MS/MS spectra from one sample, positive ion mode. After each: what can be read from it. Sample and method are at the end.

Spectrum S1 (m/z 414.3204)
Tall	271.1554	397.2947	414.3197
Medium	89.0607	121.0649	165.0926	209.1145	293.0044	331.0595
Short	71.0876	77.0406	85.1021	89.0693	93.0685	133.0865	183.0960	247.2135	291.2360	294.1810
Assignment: Likely formula C23H40O5 ([M+NH4]+, ion C23H44NO5+). Estimated probability 0.94. It comes off at 1.6 min.
Peaks: 121.0649 = C8H9O+; 271.1554 = C14H23O5+ (loss of C9H21N); 397.2947 = C23H41O5+ (loss of NH3); 414.3197 = C23H44NO5+ (precursor)
Possible structures for C23H40O5 [M+NH4]+ (probability): 30% CCCCCCC(C)(C)c1ccc(OCCOCCOCCOCCO)cc1; 70% other

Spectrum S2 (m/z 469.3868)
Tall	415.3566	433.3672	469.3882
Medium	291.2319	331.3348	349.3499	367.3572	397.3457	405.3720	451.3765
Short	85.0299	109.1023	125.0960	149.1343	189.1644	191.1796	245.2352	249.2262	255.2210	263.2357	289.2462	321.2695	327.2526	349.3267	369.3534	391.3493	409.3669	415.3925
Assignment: Likely formula C28H52O5 ([M+H]+, ion C28H53O5+). Estimated probability 0.85. It comes off at 1.6 min.
Peaks: 189.1644 = C14H21+; 191.1796 = C14H23+; 263.2357 = C18H31O+; 331.3348 = C24H43+ (loss of C4H10O5); 367.3572 = C24H47O2+ (loss of C4H6O3); 397.3457 = C28H45O+ (loss of H8O4); 405.3720 = C27H49O2+ (loss of CH2O2 + H2O); 415.3566 = C28H47O2+ (loss of 3 H2O); 433.3672 = C28H49O3+ (loss of 2 H2O); 451.3765 = C28H51O4+ (loss of H2O); 469.3882 = C28H53O5+ (precursor)

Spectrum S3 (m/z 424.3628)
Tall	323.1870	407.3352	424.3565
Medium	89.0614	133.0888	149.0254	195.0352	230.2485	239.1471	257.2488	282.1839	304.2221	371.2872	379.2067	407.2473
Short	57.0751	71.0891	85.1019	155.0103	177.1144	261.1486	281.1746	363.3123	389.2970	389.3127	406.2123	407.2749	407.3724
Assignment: No annotation. It comes off at 1.9 min.

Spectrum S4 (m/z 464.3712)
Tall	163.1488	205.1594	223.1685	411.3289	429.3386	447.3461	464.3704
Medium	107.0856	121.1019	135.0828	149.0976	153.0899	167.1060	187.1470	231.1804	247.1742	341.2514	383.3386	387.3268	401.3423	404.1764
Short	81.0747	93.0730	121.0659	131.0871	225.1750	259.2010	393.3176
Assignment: Best ion formula, uncertain: C28H50NO4+. Estimated probability 0.81. It comes off at 1.9 min.
Peaks: 107.0856 = C8H11+; 121.1019 = C9H13+; 163.1488 = C12H19+; 167.1060 = C10H15O2+; 205.1594 = C14H21O+; 223.1685 = C14H23O2+; 387.3268 = C26H43O2+ (loss of C2H7NO2); 393.3176 = C28H41O+ (loss of H9NO3); 401.3423 = C27H45O2+ (loss of CH5NO2); 411.3289 = C28H43O2+ (loss of 2 H2O + NH3); 429.3386 = C28H45O3+ (loss of H2O + NH3); 447.3461 = C28H47O4+ (loss of NH3); 464.3704 = C28H50NO4+ (precursor)

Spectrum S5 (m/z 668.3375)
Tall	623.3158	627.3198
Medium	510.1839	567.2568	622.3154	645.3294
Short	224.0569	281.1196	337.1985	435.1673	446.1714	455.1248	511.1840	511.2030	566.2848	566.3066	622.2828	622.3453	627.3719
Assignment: Formula only (level 4): C37H42FN7O4, [M+H]+. It comes off at 4.7 min.
Peaks: 510.1839 = C30H25FN3O4+ (loss of C7H18N4); 622.2828 = C36H37FN5O4+ (loss of CH6N2); 623.3158 = C36H40FN6O3+ (loss of CH3NO); 627.3198 = C36H42FN5O4+•

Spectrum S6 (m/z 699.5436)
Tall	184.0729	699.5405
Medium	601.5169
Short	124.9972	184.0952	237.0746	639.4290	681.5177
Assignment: SM 34:3;O2, C39H75N2O6P, [M+H]+; sphingomyelin by its class-specific fragments. Only the total of carbons and double bonds is known. It comes off at 4.9 min.
Peaks: 184.0729 = C5H15NO4P+; 699.5405 = C39H76N2O6P+ (precursor)

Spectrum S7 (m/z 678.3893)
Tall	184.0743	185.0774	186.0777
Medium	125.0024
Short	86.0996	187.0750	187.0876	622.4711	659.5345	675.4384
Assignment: Level 4: C40H48FN7O2 | [M+H]+. It comes off at 5.1 min.

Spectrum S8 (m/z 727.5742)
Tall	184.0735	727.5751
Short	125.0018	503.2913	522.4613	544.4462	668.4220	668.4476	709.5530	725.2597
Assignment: sphingomyelin; SM 36:3;O2; C41H79N2O6P; [M+H]+. It comes off at 5.4 min.
Peaks: 184.0735 = C5H15NO4P+; 727.5751 = C41H80N2O6P+ (precursor)

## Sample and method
Study organism: Homo sapiens/Rattus norvegicus
Study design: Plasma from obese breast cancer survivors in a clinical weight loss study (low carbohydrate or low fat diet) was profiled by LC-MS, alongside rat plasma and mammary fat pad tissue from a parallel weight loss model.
This injection: method: QTOF positive mode
Project: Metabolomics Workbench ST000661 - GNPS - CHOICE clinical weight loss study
Keywords: Metabolomics Workbench, ST000661, MS analysis
MassIVE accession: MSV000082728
